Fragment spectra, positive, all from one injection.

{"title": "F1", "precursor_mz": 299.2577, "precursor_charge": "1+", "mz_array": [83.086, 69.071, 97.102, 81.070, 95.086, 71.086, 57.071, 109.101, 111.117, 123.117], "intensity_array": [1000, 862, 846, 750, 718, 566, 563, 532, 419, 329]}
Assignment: Composition C18H35O3+; not identified further. Observed at 7.2 min.
Peaks: 123.117 = C9H15+; 111.117 = C8H15+; 109.101 = C8H13+; 97.102 = C7H13+; 95.086 = C7H11+; 83.086 = C6H11+; 81.070 = C6H9+; 71.086 = C5H11+; 69.071 = C5H9+; 57.071 = C4H9+

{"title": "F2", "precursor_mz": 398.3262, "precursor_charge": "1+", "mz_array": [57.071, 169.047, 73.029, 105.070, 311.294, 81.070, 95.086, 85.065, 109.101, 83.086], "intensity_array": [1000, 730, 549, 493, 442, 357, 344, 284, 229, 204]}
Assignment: Ion C23H44NO4+, likely [M+NH4]+ of C23H40O4; structure open. Observed at 7.3 min.
Peaks: 109.101 = C8H13+; 105.070 = C8H9+; 95.086 = C7H11+; 85.065 = C5H9O+; 83.086 = C6H11+; 81.070 = C6H9+; 73.029 = C3H5O2+; 57.071 = C4H9+

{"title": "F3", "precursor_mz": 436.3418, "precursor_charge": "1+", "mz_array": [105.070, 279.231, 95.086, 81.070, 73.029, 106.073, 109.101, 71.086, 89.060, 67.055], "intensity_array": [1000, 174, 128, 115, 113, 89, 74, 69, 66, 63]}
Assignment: Ion C26H46NO4+, likely [M+NH4]+ of C26H42O4; structure open. Observed at 7.3 min.
Peaks: 109.101 = C8H13+; 105.070 = C8H9+; 95.086 = C7H11+; 81.070 = C6H9+; 73.029 = C3H5O2+; 71.086 = C5H11+; 67.055 = C5H7+

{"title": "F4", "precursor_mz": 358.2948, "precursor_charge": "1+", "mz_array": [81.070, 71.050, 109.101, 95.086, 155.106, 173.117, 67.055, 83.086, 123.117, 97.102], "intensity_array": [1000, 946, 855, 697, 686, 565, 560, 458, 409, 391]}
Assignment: Composition C20H40NO4+; not identified further. Observed at 7.4 min.
Peaks: 173.117 = C9H17O3+; 155.106 = C9H15O2+; 123.117 = C9H15+; 109.101 = C8H13+; 97.102 = C7H13+; 95.086 = C7H11+; 83.086 = C6H11+; 81.070 = C6H9+; 71.050 = C4H7O+; 67.055 = C5H7+

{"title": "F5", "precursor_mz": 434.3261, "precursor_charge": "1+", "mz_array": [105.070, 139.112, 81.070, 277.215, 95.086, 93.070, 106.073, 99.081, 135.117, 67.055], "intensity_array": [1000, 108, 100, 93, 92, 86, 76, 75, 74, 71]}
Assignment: Composition C26H44NO4+; not identified further. Observed at 7.3 min.
Peaks: 139.112 = C9H15O+; 135.117 = C10H15+; 105.070 = C8H9+; 99.081 = C6H11O+; 95.086 = C7H11+; 93.070 = C7H9+; 81.070 = C6H9+; 67.055 = C5H7+

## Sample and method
Listed for the study as a whole: Alternaria sp. CIGOM4, Penicillium echinulatum CONTIG4, Biatriospora sp. CIGOM2, Penicillium sp. CIGOM10
Acquired on: Q Exactive Plus
Material: fungal solid rice culture extract
Extract: methanol-chloroform 1:1, defatted with hexane
Study: SELECTED DEEP SEA SEDIMENT FUNGI CIGOM 20211012
